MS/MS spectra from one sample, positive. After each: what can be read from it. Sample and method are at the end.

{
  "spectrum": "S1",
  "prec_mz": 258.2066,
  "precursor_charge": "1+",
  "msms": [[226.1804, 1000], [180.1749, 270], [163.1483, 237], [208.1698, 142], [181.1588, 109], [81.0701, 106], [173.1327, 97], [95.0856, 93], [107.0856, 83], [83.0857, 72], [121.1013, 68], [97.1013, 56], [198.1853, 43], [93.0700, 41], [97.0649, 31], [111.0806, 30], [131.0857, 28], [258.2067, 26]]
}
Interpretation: Ion formula C14H28NO3+; adduct and structure open. RT 8.9 min.
Peak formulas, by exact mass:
81.0701: C6H9+
83.0857: C6H11+
93.0700: C7H9+
95.0856: C7H11+
97.1013: C7H13+
107.0856: C8H11+
163.1483: C12H19+ (C2H9NO3 lost)
173.1327: C13H17+ (CH11NO3 lost)
180.1749: C12H22N+ (C2H6O3 lost)
181.1588: C12H21O+ (C2H7NO2 lost)
198.1853: C12H24NO+ (C2H4O2 lost)
208.1698: C13H22NO+ (CH6O2 lost)
226.1804: C13H24NO2+ (CH4O lost)
258.2067: C14H28NO3+ precursor

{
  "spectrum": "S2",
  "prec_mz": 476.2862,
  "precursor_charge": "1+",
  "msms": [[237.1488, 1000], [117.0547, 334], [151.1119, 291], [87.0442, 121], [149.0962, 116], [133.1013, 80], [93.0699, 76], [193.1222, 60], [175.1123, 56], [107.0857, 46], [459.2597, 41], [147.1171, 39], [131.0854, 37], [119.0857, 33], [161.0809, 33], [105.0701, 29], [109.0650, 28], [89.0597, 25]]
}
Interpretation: Ion C23H42NO9+, likely [M+NH4]+ of C23H38O9; structure open. RT 8.9 min.
Peak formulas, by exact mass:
87.0442: C4H7O2+
93.0699: C7H9+
107.0857: C8H11+
117.0547: C5H9O3+
149.0962: C10H13O+
151.1119: C10H15O+
175.1123: C12H15O+
193.1222: C12H17O2+
237.1488: C14H21O3+
459.2597: C23H39O9+ (NH3 lost)

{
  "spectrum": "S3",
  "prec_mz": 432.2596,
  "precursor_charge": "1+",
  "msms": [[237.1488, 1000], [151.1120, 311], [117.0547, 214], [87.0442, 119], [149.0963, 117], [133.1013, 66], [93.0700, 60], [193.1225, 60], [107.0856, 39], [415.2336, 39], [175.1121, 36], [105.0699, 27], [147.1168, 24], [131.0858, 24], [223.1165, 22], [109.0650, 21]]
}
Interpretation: Ion C21H38NO8+, likely [M+NH4]+ of C21H34O8; structure open. RT 8.9 min.
Peak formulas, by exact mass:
87.0442: C4H7O2+
93.0700: C7H9+
117.0547: C5H9O3+
149.0963: C10H13O+
151.1120: C10H15O+
193.1225: C12H17O2+
237.1488: C14H21O3+

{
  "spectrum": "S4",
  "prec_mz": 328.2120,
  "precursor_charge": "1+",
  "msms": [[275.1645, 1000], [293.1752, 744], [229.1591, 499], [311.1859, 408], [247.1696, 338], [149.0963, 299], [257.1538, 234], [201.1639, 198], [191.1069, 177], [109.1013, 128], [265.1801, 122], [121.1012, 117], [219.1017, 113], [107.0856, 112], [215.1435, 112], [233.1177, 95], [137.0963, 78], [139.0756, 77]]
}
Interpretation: Level 3: related to the [M+NH4]+ ion of Isolactarorufin, CC1(C)CC2C(C1)C(C)(O)C13CC1(COC3=O)C2O, with +C2H4O (+44.0262 Da). That gives C17H26O5 ([M+NH4]+). The scaffold is a hypothesis. RT 9.0 min.
Peak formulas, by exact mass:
107.0856: C8H11+
137.0963: C9H13O+
139.0756: C8H11O2+
149.0963: C10H13O+
215.1435: C15H19O+
229.1591: C16H21O+ (CH9NO4 lost)
247.1696: C16H23O2+ (CH7NO3 lost)
257.1538: C17H21O2+ (H9NO3 lost)
265.1801: C16H25O3+ (CH5NO2 lost)
275.1645: C17H23O3+ (2 H2O + NH3 lost)
293.1752: C17H25O4+ (H2O + NH3 lost)
311.1859: C17H27O5+ (NH3 lost)

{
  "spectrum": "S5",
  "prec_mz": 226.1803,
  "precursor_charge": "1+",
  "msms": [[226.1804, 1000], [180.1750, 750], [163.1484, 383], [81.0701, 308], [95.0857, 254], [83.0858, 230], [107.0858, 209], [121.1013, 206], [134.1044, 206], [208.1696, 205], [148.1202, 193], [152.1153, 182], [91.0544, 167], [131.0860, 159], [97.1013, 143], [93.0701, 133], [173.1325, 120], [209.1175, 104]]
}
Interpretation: Ion formula C13H24NO2+; adduct and structure open. RT 9.0 min.
Peak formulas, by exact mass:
81.0701: C6H9+
83.0858: C6H11+
91.0544: C7H7+
93.0701: C7H9+
95.0857: C7H11+
97.1013: C7H13+
107.0858: C8H11+
163.1484: C12H19+ (CH5NO2 lost)
173.1325: C13H17+ (2 H2O + NH3 lost)
180.1750: C12H22N+ (CH2O2 lost)
208.1696: C13H22NO+ (H2O lost)
226.1804: C13H24NO2+ precursor

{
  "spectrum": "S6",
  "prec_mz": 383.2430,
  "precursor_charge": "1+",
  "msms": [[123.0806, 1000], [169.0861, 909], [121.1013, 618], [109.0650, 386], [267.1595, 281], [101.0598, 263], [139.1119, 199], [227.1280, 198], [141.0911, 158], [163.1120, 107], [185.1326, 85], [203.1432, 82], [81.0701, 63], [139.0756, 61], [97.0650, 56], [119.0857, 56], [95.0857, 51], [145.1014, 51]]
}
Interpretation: Ion formula C21H35O6+; adduct and structure open. RT 9.0 min.
Peak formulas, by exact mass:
81.0701: C6H9+
95.0857: C7H11+
97.0650: C6H9O+
101.0598: C5H9O2+
109.0650: C7H9O+
119.0857: C9H11+
139.0756: C8H11O2+
139.1119: C9H15O+
141.0911: C8H13O2+
145.1014: C11H13+
163.1120: C11H15O+
169.0861: C9H13O3+
185.1326: C14H17+
203.1432: C14H19O+
227.1280: C12H19O4+
267.1595: C15H23O4+

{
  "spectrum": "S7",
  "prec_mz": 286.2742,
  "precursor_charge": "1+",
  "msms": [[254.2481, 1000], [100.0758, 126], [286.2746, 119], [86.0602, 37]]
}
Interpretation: Ion C17H36NO2+, likely [M+H]+ of C17H35NO2; structure open. RT 9.0 min.
Peak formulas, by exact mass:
100.0758: C5H10NO+
254.2481: C16H32NO+ (CH4O lost)
286.2746: C17H36NO2+ precursor

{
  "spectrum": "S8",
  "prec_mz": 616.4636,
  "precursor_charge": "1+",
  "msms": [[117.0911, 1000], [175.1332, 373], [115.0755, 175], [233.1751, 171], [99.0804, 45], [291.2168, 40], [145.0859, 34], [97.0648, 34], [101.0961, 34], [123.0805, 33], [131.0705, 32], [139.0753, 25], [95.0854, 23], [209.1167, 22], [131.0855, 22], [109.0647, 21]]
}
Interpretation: [M+NH4]+ of C30H62O11: PPG (10), CC(O)COC(C)COC(C)COC(C)COC(C)COC(C)COC(C)COC(C)COC(C)COC(C)CO, or an isomer much like it. RT 9.0 min.
Peak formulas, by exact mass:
99.0804: C6H11O+
115.0755: C6H11O2+
117.0911: C6H13O2+
175.1332: C9H19O3+
233.1751: C12H25O4+
291.2168: C15H31O5+
Possible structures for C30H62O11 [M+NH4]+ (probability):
PPG (10), CC(O)COC(C)COC(C)COC(C)COC(C)COC(C)COC(C)COC(C)COC(C)COC(C)CO 0.47
CC(O)COC(C)COC(C)COC(C)COC(C)COCC(C)OCC(C)OCC(C)OCC(C)OCC(C)O 0.10
something else 0.43

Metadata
Organism: Pseudo-nitzschia cuspidata
Acquired on: Q Exactive
Method: Q Exactive
Treatment: jasmonic acid
Dataset: 220420 PcuspJA EnvMetabOrbi
Keywords: Ocean
